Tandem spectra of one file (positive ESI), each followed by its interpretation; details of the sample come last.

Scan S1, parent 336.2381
{"peakList": [[57.0343, 12, "C3H5O+"], [67.0550, 56, "C5H7+"], [71.0500, 16, "C4H7O+"], [79.0550, 13, "C6H7+"], [81.0705, 100, "C6H9+"], [85.0656, 15, "C5H9O+"], [91.0549, 18, "C7H7+"], [93.0703, 25, "C7H9+"], [95.0859, 9, "C7H11+"], [107.0858, 16, "C8H11+"], [123.1171, 17, "C9H15+"], [133.1013, 17, "C10H13+"], [149.1324, 13, "C11H17+"], [159.1168, 28, "C12H15+"], [177.1276, 39, "C12H17O+"], [179.1430, 12, "C12H19O+"], [187.1327, 9, "C10H19O3+"], [195.1381, 10], [243.1591, 99, "C13H23O4+ loss of C3H11NO2"], [251.1644, 9, "C15H23O3+ loss of CH11NO3"], [269.1746, 90, "C15H25O4+ loss of CH9NO2"], [301.2007, 12, "C16H29O5+ loss of H2O + NH3"]]}
Which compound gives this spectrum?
Ion C16H34NO6+, likely [M+NH4]+ of C16H30O6; structure open. Confidence 0.91. CE 27.5.

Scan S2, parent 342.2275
{"peakList": [[55.0188, 11, "C3H3O+"], [57.0708, 10, "C4H9+"], [67.0551, 42, "C5H7+"], [69.0707, 16, "C5H9+"], [71.0499, 9, "C4H7O+"], [79.0550, 17, "C6H7+"], [81.0706, 30, "C6H9+"], [91.0549, 31, "C7H7+"], [93.0705, 22, "C7H9+"], [95.0499, 15, "C6H7O+"], [95.0860, 12, "C7H11+"], [97.0653, 54, "C6H9O+"], [105.0703, 35, "C8H9+"], [107.0859, 28, "C8H11+"], [109.0652, 11, "C7H9O+"], [109.1016, 54, "C8H13+"], [111.0807, 13, "C7H11O+"], [133.1013, 56, "C10H13+"], [151.1118, 32, "C10H15O+"], [240.2322, 100, "C15H30NO+"], [289.1792, 12, "C18H25O3+ loss of 2 H2O + NH3"], [307.1909, 11, "C18H27O4+ loss of H2O + NH3"]]}
What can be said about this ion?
The ion is C18H32NO5+. Confidence 0.99. CE 27.5.

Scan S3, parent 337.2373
{"peakList": [[67.0550, 9, "C5H7+"], [79.0550, 4, "C6H7+"], [81.0705, 11, "C6H9+"], [95.0860, 12, "C7H11+"], [137.0597, 100, "C8H9O2+"], [151.0750, 4, "C9H11O2+"], [163.0753, 15, "C10H11O2+"], [177.0910, 25, "C11H13O2+"], [191.1067, 9, "C12H15O2+"], [319.2265, 19, "C20H31O3+ loss of H2O"], [337.2379, 7, "C20H33O4+ precursor"]]}
Annotation?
The ion is C20H33O4+. Confidence 1.00. CE 27.5.

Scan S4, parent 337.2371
{"peakList": [[55.0551, 6, "C4H7+"], [67.0550, 12, "C5H7+"], [69.0707, 5, "C5H9+"], [71.0863, 28, "C5H11+"], [81.0706, 10, "C6H9+"], [83.0862, 6, "C6H11+"], [95.0497, 6, "C6H7O+"], [95.0861, 7, "C7H11+"], [99.0809, 18, "C6H11O+"], [123.0443, 100, "C7H7O2+"], [137.0598, 15, "C8H9O2+"], [149.0598, 29, "C9H9O2+"], [153.0547, 8, "C8H9O3+"], [161.0598, 7, "C10H9O2+"], [163.0754, 18, "C10H11O2+"], [175.0754, 14, "C11H11O2+"], [189.0910, 14], [203.1067, 5], [287.2004, 9, "C19H27O2+ loss of CH6O2"], [305.2110, 8, "C19H29O3+ loss of CH4O"], [337.2374, 24, "C20H33O4+ precursor"]]}
Which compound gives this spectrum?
Ion C20H33O4+, likely [M+H]+ of C20H32O4; structure open. Confidence 0.92. CE 27.5.
Candidates for C20H32O4 [M+H]+, with the chance of each: CCCCCC(=O)CCCCCCC(O)Cc1cc(O)cc(O)c1 (in silico), p=5%; CC(O)CCCCCCCCCCC(=O)Cc1cc(O)cc(O)c1 (in silico), p=4%; COC(C)CCCCCCCCCC(=O)Cc1cc(O)cc(O)c1 (in silico), p=3%; something else, p=88%

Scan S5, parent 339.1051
{"peakList": [[81.0704, 2, "C6H9+"], [87.0445, 2, "C4H7O2+"], [93.0705, 1, "C7H9+"], [97.0476, 1], [98.9758, 5], [105.0701, 1, "C8H9+"], [116.9859, 2], [127.0002, 3, "C3H4NaO4+"], [127.0575, 3], [137.0599, 5, "C8H9O2+"], [177.0551, 2, "C10H9O3+"], [177.1465, 2], [187.0791, 7], [191.1040, 5, "C10H16NaO2+"], [195.1558, 1], [229.0911, 1, "C7H17O8+"], [235.0939, 12, "C11H16NaO4+"], [253.1043, 6, "C11H18NaO5+ loss of C3H2O3"], [274.9751, 6], [292.9861, 2], [295.1151, 14, "C13H20NaO6+ loss of CO2"], [339.1050, 100, "C14H20NaO8+ precursor"]]}
Identity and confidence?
The ion is C14H20NaO8+. Confidence 0.94. CE 27.5.

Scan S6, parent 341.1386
{"peakList": [[91.0548, 18, "C7H7+"], [129.0701, 9, "C10H9+"], [137.0598, 100, "C8H9O2+"], [174.0676, 18, "C11H10O2+•"], [175.0752, 11, "C11H11O2+"], [187.0754, 53, "C12H11O2+"], [189.0910, 22, "C12H13O2+"], [203.0857, 12, "C16H11+"], [217.0860, 34, "C13H13O3+"], [219.0804, 11, "C16H11O+"], [231.0806, 14, "C17H11O+"], [247.0755, 9, "C17H11O2+ loss of C3H10O3"], [248.0831, 18, "C17H12O2+•"], [263.1070, 15, "C18H15O2+ loss of C2H6O3"], [271.0965, 18, "C16H15O4+ loss of C4H6O"], [276.0781, 9], [279.1014, 16, "C18H15O3+ loss of C2H6O2"], [291.1016, 36, "C19H15O3+ loss of CH6O2"], [296.1043, 12, "C18H16O4+•"], [311.1277, 23, "C19H19O4+ loss of CH2O"], [323.1278, 40, "C20H19O4+ loss of H2O"], [341.1377, 16, "C20H21O5+ precursor"]]}
Which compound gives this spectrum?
The ion is C20H21O5+. Confidence 1.00. CE 27.5.

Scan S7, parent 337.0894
{"peakList": [[61.0292, 3, "C2H5O2+"], [62.0608, 3], [69.0343, 7, "C4H5O+"], [81.0340, 2, "C5H5O+"], [85.0289, 10, "C4H5O2+"], [93.0702, 2, "C7H9+"], [95.0860, 2, "C7H11+"], [97.0286, 4, "C5H5O2+"], [109.0288, 2, "C6H5O2+"], [127.0395, 2, "C6H7O3+"], [141.0906, 2, "C8H13O2+"], [157.0260, 10, "C8H6NaO2+"], [175.0366, 37, "C8H8NaO3+"], [176.0707, 2], [176.1277, 5], [185.0421, 45, "C6H10NaO5+"], [203.0526, 35, "C6H12NaO6+"], [319.0785, 2, "C14H16NaO7+ loss of H2O"], [337.0891, 100, "C14H18NaO8+ precursor"]]}
Best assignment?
Ion C14H18NaO8+, likely [M+Na]+ of C14H18O8; structure open. Confidence 0.99. CE 27.5.
Candidates for C14H18O8 [M+Na]+, with the chance of each: O=C(O)c1ccccc1COC1OC(CO)C(O)C(O)C1O, p=7%; Mandelic acid O-Glucopyranoside, O=C(O)C(OC1OC(CO)C(O)C(O)C1O)c1ccccc1, p=4%; something else, p=89%

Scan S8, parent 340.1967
{"peakList": [[55.0551, 22, "C4H7+"], [69.0707, 5, "C5H9+"], [85.0291, 7, "C4H5O2+"], [97.1017, 77, "C7H13+"], [125.0963, 20, "C8H13O+"], [143.1068, 100, "C8H15O2+"], [161.1174, 14, "C8H17O3+"]]}
What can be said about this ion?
Ion C14H30NO8+, likely [M+NH4]+ of C14H26O8; structure open. Likely class: Fatty Acyls. Confidence 0.98. CE 27.5.

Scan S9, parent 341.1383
{"peakList": [[91.0547, 22, "C7H7+"], [122.0365, 10, "C7H6O2+•"], [129.0701, 10, "C10H9+"], [137.0597, 100, "C8H9O2+"], [174.0676, 15, "C11H10O2+•"], [187.0753, 50, "C12H11O2+"], [189.0909, 21, "C12H13O2+"], [203.0852, 13, "C16H11+"], [211.0753, 10, "C14H11O2+"], [217.0859, 28, "C13H13O3+"], [219.0803, 11, "C16H11O+"], [231.0801, 15, "C17H11O+"], [247.0754, 10, "C17H11O2+ loss of C3H10O3"], [248.0829, 18, "C17H12O2+•"], [263.1066, 16, "C18H15O2+ loss of C2H6O3"], [271.0963, 20, "C16H15O4+ loss of C4H6O"], [279.1013, 18, "C18H15O3+ loss of C2H6O2"], [291.1014, 37, "C19H15O3+ loss of CH6O2"], [296.1042, 13, "C18H16O4+•"], [311.1277, 24, "C19H19O4+ loss of CH2O"], [323.1274, 41, "C20H19O4+ loss of H2O"], [341.1383, 15, "C20H21O5+ precursor"]]}
Annotation?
The ion is C20H21O5+. Confidence 1.00. CE 27.5.

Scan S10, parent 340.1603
{"peakList": [[53.0393, 4, "C4H5+"], [55.0188, 5, "C3H3O+"], [57.0345, 6, "C3H5O+"], [61.0291, 5, "C2H5O2+"], [69.0343, 39, "C4H5O+"], [69.0912, 5], [71.0499, 4, "C4H7O+"], [73.0292, 6, "C3H5O2+"], [81.0342, 20, "C5H5O+"], [85.0291, 100, "C4H5O2+"], [87.0083, 48, "C3H3O3+"], [97.0289, 33, "C5H5O2+"], [99.0444, 12, "C5H7O2+"], [105.0187, 78, "C3H5O4+"], [109.0288, 29, "C6H5O2+"], [127.0392, 69, "C6H7O3+"], [145.0496, 37, "C6H9O4+"], [159.0289, 12, "C6H7O5+"], [189.0393, 4], [231.0500, 26], [249.0607, 10]]}
Identity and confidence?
Ion C13H26NO9+, likely [M+NH4]+ of C13H22O9; structure open. Confidence 0.99. CE 27.5.
Candidates for C13H22O9 [M+NH4]+, with the chance of each: CCCCOC1OC(COC(=O)CC(=O)O)C(O)C(O)C1O (in silico), p=11%; CC(C)COC1OC(COC(=O)CC(=O)O)C(O)C(O)C1O (in silico), p=3%; something else, p=86%

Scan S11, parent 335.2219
{"peakList": [[55.0551, 13, "C4H7+"], [57.0708, 17, "C4H9+"], [67.0550, 25, "C5H7+"], [69.0707, 13, "C5H9+"], [71.0863, 9, "C5H11+"], [79.0549, 11, "C6H7+"], [81.0706, 23, "C6H9+"], [95.0496, 11, "C6H7O+"], [95.0860, 19, "C7H11+"], [123.0444, 29, "C7H7O2+"], [139.0391, 37, "C7H7O3+"], [141.0544, 22, "C7H9O3+"], [149.0232, 11, "C8H5O3+"], [153.0546, 19, "C8H9O3+"], [163.0390, 38, "C9H7O3+"], [167.0340, 16, "C8H7O4+"], [169.0497, 100, "C8H9O4+"], [177.0550, 16, "C10H9O3+"], [303.1950, 18, "C19H27O3+ loss of CH4O"], [307.2267, 31, "C19H31O3+ loss of CO"], [317.2111, 11, "C20H29O3+ loss of H2O"], [335.2214, 16, "C20H31O4+ precursor"]]}
What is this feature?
Ion C20H31O4+, likely [M+H]+ of C20H30O4; structure open. Confidence 0.83. CE 27.5.
Candidates for C20H30O4 [M+H]+, with the chance of each: CCCCCCCCCCCC=CC1=C(O)C(=O)C=C(OC)C1=O, p=46%; CCCCCCC=CCCCCCCC1=C(O)C(=O)C=C(O)C1=O, p=3%; something else, p=51%

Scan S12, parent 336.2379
{"peakList": [[55.0550, 8, "C4H7+"], [57.0343, 8, "C3H5O+"], [67.0550, 44, "C5H7+"], [71.0500, 16, "C4H7O+"], [79.0549, 12, "C6H7+"], [81.0706, 77, "C6H9+"], [85.0655, 13, "C5H9O+"], [91.0548, 14, "C7H7+"], [93.0706, 12, "C7H9+"], [95.0860, 6, "C7H11+"], [107.0860, 8, "C8H11+"], [109.1016, 6, "C8H13+"], [123.1169, 15, "C9H15+"], [133.1014, 13, "C10H13+"], [149.1323, 10, "C11H17+"], [151.1114, 7, "C10H15O+"], [159.1169, 12, "C12H15+"], [177.1272, 20, "C12H17O+"], [179.1428, 14, "C12H19O+"], [187.1329, 13, "C10H19O3+"], [243.1591, 100, "C13H23O4+ loss of C3H11NO2"], [269.1745, 73, "C15H25O4+ loss of CH9NO2"]]}
Best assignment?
Ion C16H34NO6+, likely [M+NH4]+ of C16H30O6; structure open. Confidence 0.91. CE 27.5.

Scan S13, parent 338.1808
{"peakList": [[67.0550, 6, "C5H7+"], [69.0707, 15, "C5H9+"], [81.0705, 11, "C6H9+"], [85.0290, 7, "C4H5O2+"], [95.0860, 100, "C7H11+"], [113.0963, 5, "C7H13O+"], [115.0757, 15, "C6H11O2+"], [123.0806, 32, "C8H11O+"], [141.0910, 56, "C8H13O2+"], [159.1017, 36, "C8H15O3+"]]}
Best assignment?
Ion C14H28NO8+, likely [M+NH4]+ of C14H24O8; structure open. Confidence 0.99. CE 27.5.

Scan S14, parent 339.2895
{"peakList": [[55.0551, 27, "C4H7+"], [57.0344, 11, "C3H5O+"], [57.0708, 9, "C4H9+"], [67.0551, 16, "C5H7+"], [69.0707, 34, "C5H9+"], [71.0863, 5, "C5H11+"], [79.0549, 7, "C6H7+"], [81.0706, 19, "C6H9+"], [83.0862, 19, "C6H11+"], [93.0704, 9, "C7H9+"], [95.0861, 18, "C7H11+"], [97.0655, 3, "C6H9O+"], [97.1017, 11, "C7H13+"], [107.0859, 7, "C8H11+"], [109.1015, 8, "C8H13+"], [111.1170, 3, "C8H15+"], [121.1014, 8, "C9H13+"], [123.1171, 2, "C9H15+"], [135.1168, 5, "C10H15+"], [149.1325, 3, "C11H17+"], [265.2532, 3, "C18H33O+ loss of C3H6O2"], [339.2893, 100, "C21H39O3+ precursor"]]}
Identity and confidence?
Ion C21H39O3+, likely [M+H-H2O]+ of C21H40O4; structure open. Likely class: Glycerolipids. Confidence 0.98. CE 27.5.

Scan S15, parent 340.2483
{"peakList": [[67.0552, 46, "C5H7+"], [71.0860, 21, "C5H11+"], [77.0593, 22, "C3H9O2+"], [81.0707, 58, "C6H9+"], [87.0447, 27, "C4H7O2+"], [91.0549, 35, "C7H7+"], [93.0704, 30, "C7H9+"], [95.0859, 26, "C7H11+"], [98.9758, 52], [105.0704, 39, "C8H9+"], [106.1074, 29], [107.0860, 53, "C8H11+"], [109.1016, 79, "C8H13+"], [133.1015, 100, "C10H13+"], [151.1117, 56, "C10H15O+"], [193.0490, 35], [225.1586, 30], [273.1839, 31], [275.9775, 29], [284.1754, 30], [291.1958, 33, "C18H27O3+ loss of CH7NO"], [293.9800, 31]]}
What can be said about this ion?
The ion is C19H34NO4+. Confidence 0.98. CE 27.5.

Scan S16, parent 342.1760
{"peakList": [[57.0344, 6, "C3H5O+"], [71.0864, 5, "C5H11+"], [81.0705, 12, "C6H9+"], [85.0291, 12, "C4H5O2+"], [99.0809, 21, "C6H11O+"], [109.0652, 18, "C7H9O+"], [117.0913, 100, "C6H13O2+"], [127.0756, 46, "C7H11O2+"], [163.0965, 27, "C7H15O4+"]]}
Identity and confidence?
Ion C13H28NO9+, likely [M+NH4]+ of C13H24O9; structure open. Likely class: Fatty Acyls. Confidence 0.97. CE 27.5.

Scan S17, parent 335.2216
{"peakList": [[57.0344, 13, "C3H5O+"], [67.0551, 8, "C5H7+"], [81.0705, 6, "C6H9+"], [85.0654, 9, "C5H9O+"], [88.0763, 5], [93.0704, 5, "C7H9+"], [95.0496, 9, "C6H7O+"], [95.0862, 6, "C7H11+"], [109.0652, 11, "C7H9O+"], [113.0601, 13, "C6H9O2+"], [125.0599, 6, "C7H9O2+"], [137.0597, 58, "C8H9O2+"], [163.0754, 10, "C10H11O2+"], [177.0910, 14, "C11H13O2+"], [317.2109, 100, "C20H29O3+ loss of H2O"], [318.2146, 9], [335.2213, 15, "C20H31O4+ precursor"]]}
Identity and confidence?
The ion is C20H31O4+. Confidence 0.99. CE 27.5.

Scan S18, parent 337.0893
{"peakList": [[175.0366, 7, "C8H8NaO3+"], [185.0421, 10, "C6H10NaO5+"], [234.1230, 1], [337.0892, 100, "C14H18NaO8+ precursor"]]}
Annotation?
Ion C14H18NaO8+, likely [M+Na]+ of C14H18O8; structure open. Confidence 0.99. CE 27.5.
Candidates for C14H18O8 [M+Na]+, with the chance of each: COC(=O)c1ccccc1OC1OC(CO)C(O)C(O)C1O, p=46%; something else, p=54%

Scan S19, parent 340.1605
{"peakList": [[53.0394, 5, "C4H5+"], [55.0187, 6, "C3H3O+"], [57.0343, 5, "C3H5O+"], [61.0294, 7, "C2H5O2+"], [69.0343, 35, "C4H5O+"], [73.0291, 6, "C3H5O2+"], [81.0342, 22, "C5H5O+"], [85.0291, 100, "C4H5O2+"], [87.0083, 51, "C3H3O3+"], [97.0290, 32, "C5H5O2+"], [99.0446, 10, "C5H7O2+"], [105.0187, 87, "C3H5O4+"], [109.0287, 26, "C6H5O2+"], [127.0391, 75, "C6H7O3+"], [145.0496, 38, "C6H9O4+"], [159.0288, 15, "C6H7O5+"], [189.0396, 4], [231.0499, 24], [249.0602, 8]]}
What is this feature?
Ion C13H26NO9+, likely [M+NH4]+ of C13H22O9; structure open. Confidence 0.99. CE 27.5.
Candidates for C13H22O9 [M+NH4]+, with the chance of each: CCCCOC1OC(COC(=O)CC(=O)O)C(O)C(O)C1O (in silico), p=11%; CC(C)COC1OC(COC(=O)CC(=O)O)C(O)C(O)C1O (in silico), p=3%; something else, p=86%

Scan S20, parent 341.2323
{"peakList": [[55.0551, 10, "C4H7+"], [67.0551, 16, "C5H7+"], [69.0343, 8, "C4H5O+"], [69.0707, 7, "C5H9+"], [71.0863, 14, "C5H11+"], [79.0549, 14, "C6H7+"], [81.0706, 20, "C6H9+"], [91.0547, 12, "C7H7+"], [93.0704, 23, "C7H9+"], [95.0495, 11, "C6H7O+"], [95.0860, 14, "C7H11+"], [97.0289, 16, "C5H5O2+"], [99.0810, 9, "C6H11O+"], [109.0652, 8, "C7H9O+"], [111.0444, 20, "C6H7O2+"], [121.0650, 13, "C8H9O+"], [121.1013, 16, "C9H13+"], [131.0856, 15, "C10H11+"], [149.0961, 16, "C10H13O+"], [165.1278, 10, "C11H17O+"], [181.1223, 100, "C11H17O2+"], [305.2104, 13, "C19H29O3+ loss of 2 H2O"]]}
Identity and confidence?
The ion is C19H33O5+. Confidence 0.97. CE 27.5.

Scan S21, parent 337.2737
{"peakList": [[55.0551, 17, "C4H7+"], [67.0551, 46, "C5H7+"], [69.0706, 41, "C5H9+"], [79.0550, 19, "C6H7+"], [81.0706, 60, "C6H9+"], [83.0862, 11, "C6H11+"], [91.0549, 12, "C7H7+"], [93.0704, 24, "C7H9+"], [95.0860, 85, "C7H11+"], [105.0703, 13, "C8H9+"], [107.0859, 25, "C8H11+"], [109.1017, 34, "C8H13+"], [119.0858, 10, "C9H11+"], [121.1015, 19, "C9H13+"], [123.0806, 14, "C8H11O+"], [123.1170, 10, "C9H15+"], [135.0804, 49, "C9H11O+"], [135.1169, 11, "C10H15+"], [149.1326, 10, "C11H17+"], [301.2523, 100, "C21H33O+ loss of 2 H2O"], [319.2627, 62, "C21H35O2+ loss of H2O"], [337.2743, 11, "C21H37O3+ precursor"]]}
Best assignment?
Ion C21H37O3+, likely [M+H]+ of C21H36O3; structure open. Confidence 0.85. CE 27.5.
Candidates for C21H36O3 [M+H]+, with the chance of each: Pregnanetriol, CC(O)C1(O)CCC2C3CCC4CC(O)CCC4(C)C3CCC21C, p=44%; 3-hexadec-15-enylidene-5-(hydroxymethyl)oxolan-2-one, C=CCCCCCCCCCCCCCC=C1CC(CO)OC1=O, p=5%; something else, p=51%

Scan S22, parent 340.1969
{"peakList": [[55.0551, 23, "C4H7+"], [69.0707, 7, "C5H9+"], [85.0291, 8, "C4H5O2+"], [91.0548, 8, "C7H7+"], [92.0580, 4], [97.1017, 84, "C7H13+"], [125.0963, 16, "C8H13O+"], [137.0596, 6, "C8H9O2+"], [143.1067, 100, "C8H15O2+"], [161.1172, 15, "C8H17O3+"], [178.0499, 11, "C9H8NO3+"]]}
What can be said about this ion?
Ion C14H30NO8+, likely [M+NH4]+ of C14H26O8; structure open. Likely class: Fatty Acyls. Confidence 0.96. CE 27.5.

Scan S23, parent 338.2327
{"peakList": [[55.0551, 72, "C4H7+"], [67.0550, 28, "C5H7+"], [79.0550, 34, "C6H7+"], [81.0705, 27, "C6H9+"], [83.0862, 38, "C6H11+"], [91.0548, 42, "C7H7+"], [93.0704, 27, "C7H9+"], [97.1017, 100, "C7H13+"], [98.9758, 41], [107.0859, 35, "C8H11+"], [116.9861, 30], [117.0703, 24, "C9H9+"], [119.0857, 45, "C9H11+"], [125.0964, 84, "C8H13O+"], [135.0804, 29, "C9H11O+"], [145.0651, 19, "C10H9O+"], [153.0912, 18, "C9H13O2+"], [203.1278, 97, "C10H19O4+"], [271.1696, 62, "C18H23O2+ loss of CH9NO2"], [274.9742, 70], [292.9857, 35], [303.1948, 70, "C19H27O3+ loss of H2O + NH3"]]}
Annotation?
Ion C19H32NO4+, likely [M+NH4]+ of C19H28O4; structure open. Confidence 0.96. CE 27.5.

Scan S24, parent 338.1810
{"peakList": [[55.0551, 5, "C4H7+"], [67.0551, 12, "C5H7+"], [69.0708, 10, "C5H9+"], [85.0291, 9, "C4H5O2+"], [93.0705, 5, "C7H9+"], [95.0861, 97, "C7H11+"], [123.0807, 59, "C8H11O+"], [141.0910, 100, "C8H13O2+"], [159.1016, 9, "C8H15O3+"]]}
Best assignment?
Ion C14H28NO8+, likely [M+NH4]+ of C14H24O8; structure open. Confidence 0.98. CE 27.5.

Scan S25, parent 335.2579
{"peakList": [[55.0551, 14, "C4H7+"], [57.0707, 56, "C4H9+"], [67.0550, 33, "C5H7+"], [71.0863, 25, "C5H11+"], [79.0548, 15, "C6H7+"], [81.0706, 28, "C6H9+"], [85.1018, 18, "C6H13+"], [91.0547, 14, "C7H7+"], [93.0703, 16, "C7H9+"], [95.0496, 15, "C6H7O+"], [95.0860, 34, "C7H11+"], [109.1016, 16, "C8H13+"], [131.0855, 12, "C10H11+"], [135.0804, 18, "C9H11O+"], [139.0389, 42, "C7H7O3+"], [153.0910, 18, "C9H13O2+"], [163.0754, 16, "C10H11O2+"], [177.0912, 16, "C11H13O2+"], [275.2366, 20, "C19H31O+ loss of C2H4O2"], [303.2316, 46, "C20H31O2+ loss of CH4O"], [317.2471, 16, "C21H33O2+ loss of H2O"], [335.2578, 100, "C21H35O3+ precursor"]]}
Identity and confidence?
The ion is C21H35O3+. Confidence 0.99. CE 27.5.

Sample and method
Organism listed for the study: Ardisia japonica
Instrument: Q Exactive
Project: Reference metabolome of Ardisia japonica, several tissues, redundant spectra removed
